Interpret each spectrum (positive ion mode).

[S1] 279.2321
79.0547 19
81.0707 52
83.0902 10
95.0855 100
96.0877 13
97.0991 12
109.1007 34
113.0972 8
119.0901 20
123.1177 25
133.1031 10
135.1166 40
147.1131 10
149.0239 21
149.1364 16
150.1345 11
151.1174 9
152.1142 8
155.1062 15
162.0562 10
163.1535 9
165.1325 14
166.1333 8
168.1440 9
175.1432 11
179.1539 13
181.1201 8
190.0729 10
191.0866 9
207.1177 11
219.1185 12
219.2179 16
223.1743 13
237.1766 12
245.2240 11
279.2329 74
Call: Ion formula C18H31O2+; adduct and structure open. (p = 1.00). Eluted at 5.8 min.
Assigned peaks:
- 79.0547 C6H7+
- 81.0707 C6H9+
- 95.0855 C7H11+
- 109.1007 C8H13+
- 113.0972 C7H13O+
- 123.1177 C9H15+
- 135.1166 C10H15+
- 279.2329 C18H31O2+ (precursor)

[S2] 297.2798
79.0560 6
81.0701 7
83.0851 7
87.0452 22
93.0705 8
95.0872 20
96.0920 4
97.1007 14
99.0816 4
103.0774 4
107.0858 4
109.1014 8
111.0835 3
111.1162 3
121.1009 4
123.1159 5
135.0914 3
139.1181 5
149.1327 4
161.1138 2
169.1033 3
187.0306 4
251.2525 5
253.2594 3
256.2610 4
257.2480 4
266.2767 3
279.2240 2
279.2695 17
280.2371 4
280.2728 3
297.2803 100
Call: Ion formula C19H37O2+; adduct and structure open. (p = 0.99). Eluted at 5.9 min.
Assigned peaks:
- 81.0701 C6H9+
- 83.0851 C6H11+
- 87.0452 C4H7O2+
- 93.0705 C7H9+
- 97.1007 C7H13+
- 99.0816 C6H11O+
- 107.0858 C8H11+
- 109.1014 C8H13+
- 121.1009 C9H13+
- 149.1327 C11H17+
- 257.2480 C16H33O2+
- 279.2695 C19H35O+
- 297.2803 C19H37O2+ (precursor)

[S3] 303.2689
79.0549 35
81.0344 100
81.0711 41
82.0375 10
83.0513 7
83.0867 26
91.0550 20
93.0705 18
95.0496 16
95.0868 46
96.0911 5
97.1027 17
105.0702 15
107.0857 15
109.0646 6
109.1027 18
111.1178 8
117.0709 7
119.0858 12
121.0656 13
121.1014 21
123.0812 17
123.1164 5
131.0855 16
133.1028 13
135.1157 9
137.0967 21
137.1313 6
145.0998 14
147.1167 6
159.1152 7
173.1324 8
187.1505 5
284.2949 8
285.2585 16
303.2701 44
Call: Ion formula C21H35O+; adduct and structure open. (p = 1.00). Eluted at 6.1 min.
Structure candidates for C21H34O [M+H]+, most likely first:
- 2-[(8Z,11Z)-heptadeca-8,11-dienyl]furan, CCCCCC=CCC=CCCCCCCCc1ccco1: 0.11
- other: 0.89
Assigned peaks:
- 79.0549 C6H7+
- 81.0344 C5H5O+
- 81.0711 C6H9+
- 83.0867 C6H11+
- 91.0550 C7H7+
- 93.0705 C7H9+
- 95.0496 C6H7O+
- 95.0868 C7H11+
- 105.0702 C8H9+
- 107.0857 C8H11+
- 109.0646 C7H9O+
- 111.1178 C8H15+
- 117.0709 C9H9+
- 119.0858 C9H11+
- 121.0656 C8H9O+
- 121.1014 C9H13+
- 123.0812 C8H11O+
- 123.1164 C9H15+
- 131.0855 C10H11+
- 137.0967 C9H13O+
- 147.1167 C11H15+
- 173.1324 C13H17+
- 285.2585 C21H33+
- 303.2701 C21H35O+ (precursor)

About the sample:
Source: Homo sapiens
Acquired on: maXis
Method: maXis QTOF LC-MS
Title: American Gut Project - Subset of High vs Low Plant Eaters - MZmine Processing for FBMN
